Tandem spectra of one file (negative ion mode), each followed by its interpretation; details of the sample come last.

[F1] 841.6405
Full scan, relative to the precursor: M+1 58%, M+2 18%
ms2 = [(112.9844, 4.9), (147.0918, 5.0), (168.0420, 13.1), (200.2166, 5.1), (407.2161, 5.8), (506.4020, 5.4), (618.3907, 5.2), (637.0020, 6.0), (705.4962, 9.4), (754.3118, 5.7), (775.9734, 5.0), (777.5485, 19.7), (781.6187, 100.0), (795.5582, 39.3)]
Level 4: C47H90N2O8P-. Elutes at 482 s. Collision energy 35.
Annotated peaks: 781.6187 C45H86N2O6P-; 168.0420 C4H11NO4P-; 147.0918 C9H11N2-

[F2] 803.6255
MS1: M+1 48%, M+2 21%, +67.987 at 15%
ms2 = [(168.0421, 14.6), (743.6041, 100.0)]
[M+HCOO]- of SM 38:1;O2, C43H87N2O6P. (p = 0.99). Elutes at 496 s. Collision energy 35.
Annotated peaks: 743.6041 C42H84N2O6P-; 168.0421 C4H11NO4P-

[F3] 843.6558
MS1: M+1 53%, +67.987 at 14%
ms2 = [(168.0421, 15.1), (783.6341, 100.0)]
[M+HCOO]- of SM 41:2;O2, C46H91N2O6P. (p = 0.98). Elutes at 516 s. Collision energy 35.
Annotated peaks: 783.6341 C45H88N2O6P-; 168.0421 C4H11NO4P-

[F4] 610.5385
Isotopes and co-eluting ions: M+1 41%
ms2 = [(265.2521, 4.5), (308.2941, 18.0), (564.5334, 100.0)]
Ion formula C37H72NO5-; adduct and structure open. Likely class: Sphingolipids. (p = 1.00). Elutes at 516 s. Collision energy 35.
Annotated peaks: 564.5334 C36H70NO3-; 308.2941 C20H38NO-; 265.2521 C18H33O-

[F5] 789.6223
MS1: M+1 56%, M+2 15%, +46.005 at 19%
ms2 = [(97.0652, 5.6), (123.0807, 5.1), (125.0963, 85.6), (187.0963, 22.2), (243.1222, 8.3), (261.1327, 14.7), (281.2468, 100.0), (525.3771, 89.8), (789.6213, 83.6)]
Ion formula probably C48H85O8-. Elutes at 503 s. Collision energy 35.
Annotated peaks: 789.6213 C48H85O8- (precursor); 525.3771 C30H53O7-; 281.2468 C18H33O2-; 261.1327 C12H21O6-; 243.1222 C12H19O5-; 187.0963 C9H15O4-; 125.0963 C8H13O-; 123.0807 C8H11O-; 97.0652 C6H9O-

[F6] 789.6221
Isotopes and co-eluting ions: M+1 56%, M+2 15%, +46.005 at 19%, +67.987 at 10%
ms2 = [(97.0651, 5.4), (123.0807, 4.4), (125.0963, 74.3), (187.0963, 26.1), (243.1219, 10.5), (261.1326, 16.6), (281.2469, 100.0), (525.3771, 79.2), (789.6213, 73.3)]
Ion formula probably C48H85O8-. Elutes at 505 s. Collision energy 35.
Annotated peaks: 789.6213 C48H85O8- (precursor); 525.3771 C30H53O7-; 281.2469 C18H33O2-; 261.1326 C12H21O6-; 243.1219 C12H19O5-; 187.0963 C9H15O4-; 125.0963 C8H13O-; 123.0807 C8H11O-; 97.0651 C6H9O-

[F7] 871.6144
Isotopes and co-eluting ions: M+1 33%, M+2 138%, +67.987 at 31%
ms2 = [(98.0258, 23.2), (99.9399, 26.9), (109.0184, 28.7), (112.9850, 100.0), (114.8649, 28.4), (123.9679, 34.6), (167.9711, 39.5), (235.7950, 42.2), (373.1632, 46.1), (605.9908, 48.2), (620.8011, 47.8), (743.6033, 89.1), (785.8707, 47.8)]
Ion formula C45H89N2NaO10P-; adduct and structure open. This ion alone may not settle the call. (p = 0.95). Elutes at 495 s. Collision energy 35.
Annotated peaks: 167.9711 C2H3NO6P-; 112.9850 C2H2NaO4-

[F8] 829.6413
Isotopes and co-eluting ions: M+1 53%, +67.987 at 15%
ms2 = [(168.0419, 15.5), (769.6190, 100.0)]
Lipid: SM 40:2;O2 (C45H89N2O6P, [M+HCOO]-). Only the total of carbons and double bonds is known. Elutes at 511 s. Collision energy 35.
Annotated peaks: 769.6190 C44H86N2O6P-; 168.0419 C4H11NO4P-

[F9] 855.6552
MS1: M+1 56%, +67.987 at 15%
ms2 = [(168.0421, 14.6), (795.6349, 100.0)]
[M+HCOO]- of SM 42:3;O2, C47H91N2O6P. (p = 0.98). Elutes at 504 s. Collision energy 35.
Annotated peaks: 795.6349 C46H88N2O6P-; 168.0421 C4H11NO4P-

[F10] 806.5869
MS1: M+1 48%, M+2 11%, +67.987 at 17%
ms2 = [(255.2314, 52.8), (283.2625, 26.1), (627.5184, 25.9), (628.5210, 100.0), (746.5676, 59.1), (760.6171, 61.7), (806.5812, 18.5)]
PC 16:0_18:0, C42H84NO8P, [M+HCOO]-; phosphatidylcholine by its class-specific fragments. Elutes at 495 s. Collision energy 35.
Annotated peaks: 806.5812 C43H85NO10P- (precursor); 746.5676 C41H81NO8P-; 627.5184 C37H71O7-; 283.2625 C18H35O2-; 255.2314 C16H31O2-

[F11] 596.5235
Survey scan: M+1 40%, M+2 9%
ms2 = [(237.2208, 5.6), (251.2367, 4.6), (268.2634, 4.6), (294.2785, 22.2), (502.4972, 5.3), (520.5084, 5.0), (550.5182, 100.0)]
C35H69NO3, seen as [M+HCOO]-: Cer 35:1;O2. (ceramide). Elutes at 492 s. Collision energy 35.
Annotated peaks: 550.5182 C35H68NO3-; 502.4972 C34H64NO-; 294.2785 C19H36NO-; 268.2634 C17H34NO-; 251.2367 C17H31O-; 237.2208 C16H29O-

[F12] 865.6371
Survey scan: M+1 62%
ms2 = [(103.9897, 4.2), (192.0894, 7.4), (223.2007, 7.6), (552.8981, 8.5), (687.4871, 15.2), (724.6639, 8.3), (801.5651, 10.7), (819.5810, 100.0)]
Ion formula C47H91N2NaO8P-; adduct and structure open. This ion alone may not settle the call. (p = 0.95). Elutes at 515 s. Collision energy 35.
Annotated peaks: 819.5810 C46H85NaO8P-

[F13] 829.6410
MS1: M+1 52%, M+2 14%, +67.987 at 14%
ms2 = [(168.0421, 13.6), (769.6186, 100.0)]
[M+HCOO]- of SM 40:2;O2, C45H89N2O6P. (p = 0.91). Elutes at 496 s. Collision energy 35.
Annotated peaks: 769.6186 C44H86N2O6P-; 168.0421 C4H11NO4P-

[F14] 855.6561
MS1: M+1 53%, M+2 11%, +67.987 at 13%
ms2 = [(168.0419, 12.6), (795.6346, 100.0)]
[M+HCOO]- of SM 42:3;O2, C47H91N2O6P. (p = 0.98). Elutes at 511 s. Collision energy 35.
Annotated peaks: 795.6346 C46H88N2O6P-; 168.0419 C4H11NO4P-

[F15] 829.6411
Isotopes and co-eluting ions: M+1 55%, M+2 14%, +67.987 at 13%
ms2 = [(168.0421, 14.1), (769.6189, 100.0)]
[M+HCOO]- of SM 40:2;O2, C45H89N2O6P. (p = 0.91). Elutes at 505 s. Collision energy 35.
Annotated peaks: 769.6189 C44H86N2O6P-; 168.0421 C4H11NO4P-

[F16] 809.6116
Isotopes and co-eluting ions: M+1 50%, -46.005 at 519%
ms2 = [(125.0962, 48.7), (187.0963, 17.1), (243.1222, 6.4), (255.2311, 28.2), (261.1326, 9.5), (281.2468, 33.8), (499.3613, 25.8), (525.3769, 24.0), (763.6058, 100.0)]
Ion formula C47H85O10-; adduct and structure open. Likely class: Glycerolipids. (p = 1.00). Elutes at 502 s. Collision energy 35.
Annotated peaks: 763.6058 C46H83O8-; 525.3769 C30H53O7-; 499.3613 C28H51O7-; 281.2468 C18H33O2-; 261.1326 C12H21O6-; 255.2311 C16H31O2-; 243.1222 C12H19O5-; 187.0963 C9H15O4-; 125.0962 C8H13O-

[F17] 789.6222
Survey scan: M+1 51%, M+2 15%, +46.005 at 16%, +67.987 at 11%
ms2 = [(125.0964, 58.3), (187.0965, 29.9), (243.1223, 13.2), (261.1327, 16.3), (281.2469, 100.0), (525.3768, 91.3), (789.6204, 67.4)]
Ion formula probably C48H85O8-. Elutes at 511 s. Collision energy 35.
Annotated peaks: 789.6204 C48H85O8- (precursor); 525.3768 C30H53O7-; 281.2469 C18H33O2-; 261.1327 C12H21O6-; 243.1223 C12H19O5-; 187.0965 C9H15O4-; 125.0964 C8H13O-

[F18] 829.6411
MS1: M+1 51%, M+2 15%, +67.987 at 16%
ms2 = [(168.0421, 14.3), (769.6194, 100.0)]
[M+HCOO]- of SM 40:2;O2, C45H89N2O6P. (p = 0.91). Elutes at 499 s. Collision energy 35.
Annotated peaks: 769.6194 C44H86N2O6P-; 168.0421 C4H11NO4P-

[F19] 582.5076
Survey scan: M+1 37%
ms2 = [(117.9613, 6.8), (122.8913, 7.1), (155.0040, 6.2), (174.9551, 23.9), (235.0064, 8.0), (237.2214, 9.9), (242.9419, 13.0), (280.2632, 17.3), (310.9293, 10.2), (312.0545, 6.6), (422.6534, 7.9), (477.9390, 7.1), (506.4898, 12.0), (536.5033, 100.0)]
Ion formula C35H68NO5-; adduct and structure open. Likely class: Sphingolipids. (p = 1.00). Elutes at 478 s. Collision energy 35.
Annotated peaks: 536.5033 C34H66NO3-; 506.4898 C33H64NO2-; 280.2632 C18H34NO-; 237.2214 C16H29O-

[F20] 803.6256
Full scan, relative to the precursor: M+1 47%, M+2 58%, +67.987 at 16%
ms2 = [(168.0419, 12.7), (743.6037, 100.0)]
[M+HCOO]- of SM 38:1;O2, C43H87N2O6P. (p = 0.99). Elutes at 503 s. Collision energy 35.
Annotated peaks: 743.6037 C42H84N2O6P-; 168.0419 C4H11NO4P-

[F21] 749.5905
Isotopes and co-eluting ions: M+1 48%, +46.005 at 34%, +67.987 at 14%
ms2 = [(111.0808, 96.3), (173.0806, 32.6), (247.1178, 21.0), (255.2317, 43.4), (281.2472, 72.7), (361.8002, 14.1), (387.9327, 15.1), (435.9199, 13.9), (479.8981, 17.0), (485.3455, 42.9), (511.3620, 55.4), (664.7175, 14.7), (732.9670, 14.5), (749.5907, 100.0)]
C45H81O8-; most likely C45H82O8 as [M-H]-. No structure assigned. (p = 0.95). Elutes at 489 s. Collision energy 35.
Annotated peaks: 749.5907 C45H81O8- (precursor); 511.3620 C29H51O7-; 485.3455 C27H49O7-; 281.2472 C18H33O2-; 255.2317 C16H31O2-; 247.1178 C11H19O6-; 173.0806 C8H13O4-; 111.0808 C7H11O-

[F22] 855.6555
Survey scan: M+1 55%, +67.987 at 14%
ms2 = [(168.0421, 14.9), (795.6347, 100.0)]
[M+HCOO]- of SM 42:3;O2, C47H91N2O6P. (p = 0.98). Elutes at 498 s. Collision energy 35.
Annotated peaks: 795.6347 C46H88N2O6P-; 168.0421 C4H11NO4P-

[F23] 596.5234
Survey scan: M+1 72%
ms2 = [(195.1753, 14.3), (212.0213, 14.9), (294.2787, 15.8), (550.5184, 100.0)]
Ion formula C36H70NO5-; adduct and structure open. Likely class: Sphingolipids. (p = 0.93). Elutes at 486 s. Collision energy 35.
Annotated peaks: 550.5184 C35H68NO3-; 294.2787 C19H36NO-; 195.1753 C13H23O-

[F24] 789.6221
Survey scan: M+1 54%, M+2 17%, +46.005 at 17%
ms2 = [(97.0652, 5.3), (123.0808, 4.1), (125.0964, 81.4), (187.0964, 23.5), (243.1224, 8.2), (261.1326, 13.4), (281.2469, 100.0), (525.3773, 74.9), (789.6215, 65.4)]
Ion formula probably C48H85O8-. Elutes at 499 s. Collision energy 35.
Annotated peaks: 789.6215 C48H85O8- (precursor); 525.3773 C30H53O7-; 281.2469 C18H33O2-; 261.1326 C12H21O6-; 243.1224 C12H19O5-; 187.0964 C9H15O4-; 125.0964 C8H13O-; 123.0808 C8H11O-; 97.0652 C6H9O-

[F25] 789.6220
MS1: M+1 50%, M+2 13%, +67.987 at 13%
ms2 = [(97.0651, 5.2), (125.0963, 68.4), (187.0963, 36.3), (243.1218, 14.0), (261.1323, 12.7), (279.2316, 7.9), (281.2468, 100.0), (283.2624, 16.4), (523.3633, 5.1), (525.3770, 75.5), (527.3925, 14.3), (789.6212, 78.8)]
Ion formula probably C48H85O8-. Elutes at 514 s. Collision energy 35.
Annotated peaks: 789.6212 C48H85O8- (precursor); 527.3925 C30H55O7-; 525.3770 C30H53O7-; 523.3633 C30H51O7-; 283.2624 C18H35O2-; 281.2468 C18H33O2-; 279.2316 C18H31O2-; 261.1323 C12H21O6-; 243.1218 C12H19O5-; 187.0963 C9H15O4-; 125.0963 C8H13O-; 97.0651 C6H9O-

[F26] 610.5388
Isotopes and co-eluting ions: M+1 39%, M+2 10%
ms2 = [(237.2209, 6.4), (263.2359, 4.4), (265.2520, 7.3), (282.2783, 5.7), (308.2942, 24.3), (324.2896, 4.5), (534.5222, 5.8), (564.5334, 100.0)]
Ion formula C37H72NO5-; adduct and structure open. Likely class: Sphingolipids. (p = 1.00). Elutes at 510 s. Collision energy 35.
Annotated peaks: 564.5334 C36H70NO3-; 534.5222 C35H68NO2-; 324.2896 C20H38NO2-; 308.2942 C20H38NO-; 282.2783 C18H36NO-; 265.2520 C18H33O-; 263.2359 C18H31O-; 237.2209 C16H29O-

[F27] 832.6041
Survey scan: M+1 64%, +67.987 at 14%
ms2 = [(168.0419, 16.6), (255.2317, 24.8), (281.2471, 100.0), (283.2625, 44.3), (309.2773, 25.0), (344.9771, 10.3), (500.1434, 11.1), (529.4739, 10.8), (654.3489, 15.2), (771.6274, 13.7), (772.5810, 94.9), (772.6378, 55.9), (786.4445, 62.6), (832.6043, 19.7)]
Level 3: PC 36:1 | C44H86NO8P | [M+HCOO]-. Elutes at 494 s. Collision energy 35.
Annotated peaks: 832.6043 C45H87NO10P- (precursor); 772.5810 C43H83NO8P-; 529.4739 C32H66O3P-; 309.2773 C20H37O2-; 283.2625 C18H35O2-; 281.2471 C18H33O2-; 255.2317 C16H31O2-; 168.0419 C4H11NO4P-

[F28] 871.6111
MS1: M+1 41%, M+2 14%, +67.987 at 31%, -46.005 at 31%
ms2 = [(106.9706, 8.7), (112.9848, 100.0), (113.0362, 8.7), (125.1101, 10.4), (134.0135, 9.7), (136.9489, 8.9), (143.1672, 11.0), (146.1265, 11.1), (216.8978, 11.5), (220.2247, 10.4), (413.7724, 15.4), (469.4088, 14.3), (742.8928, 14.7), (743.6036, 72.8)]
Ion formula C45H89N2NaO10P-; adduct and structure open. This ion alone may not settle the call. (p = 0.97). Elutes at 501 s. Collision energy 35.
Annotated peaks: 469.4088 C29H54N2NaO-; 112.9848 C2H2NaO4-

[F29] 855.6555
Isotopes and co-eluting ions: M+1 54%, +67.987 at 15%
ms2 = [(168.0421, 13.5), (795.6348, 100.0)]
C48H92N2O8P-; most likely C47H91N2O6P as [M+HCOO]-. No structure assigned. Likely class: Sphingolipids. (p = 0.99). Elutes at 506 s. Collision energy 35.
Annotated peaks: 795.6348 C46H88N2O6P-; 168.0421 C4H11NO4P-

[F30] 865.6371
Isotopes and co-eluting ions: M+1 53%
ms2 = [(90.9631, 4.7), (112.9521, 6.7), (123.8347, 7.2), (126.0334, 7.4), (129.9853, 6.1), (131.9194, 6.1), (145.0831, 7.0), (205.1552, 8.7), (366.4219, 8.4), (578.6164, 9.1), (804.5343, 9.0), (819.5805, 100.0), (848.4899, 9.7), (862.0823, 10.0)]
Ion formula C47H91N2NaO8P-; adduct and structure open. This ion alone may not settle the call. (p = 0.92). Elutes at 509 s. Collision energy 35.
Annotated peaks: 819.5805 C46H85NaO8P-

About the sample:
Species: Homo sapiens
MS platform: Obitrap ID-X Tribrid
Study design: Human tibial bone from four body donors was sampled fresh and again after skeletonisation outdoors at several post-mortem intervals. Metabolomics and lipidomics were run to find markers that separate fresh from decomposed bone and estimate the post-mortem interval.
Method: HILIC, negative ESI, metabolomics
Decomposition stage: Fresh
Time: 2-10 days (fresh, pre-placement)
Material: tibial bone
Clinical group: deceased body donor
Dataset: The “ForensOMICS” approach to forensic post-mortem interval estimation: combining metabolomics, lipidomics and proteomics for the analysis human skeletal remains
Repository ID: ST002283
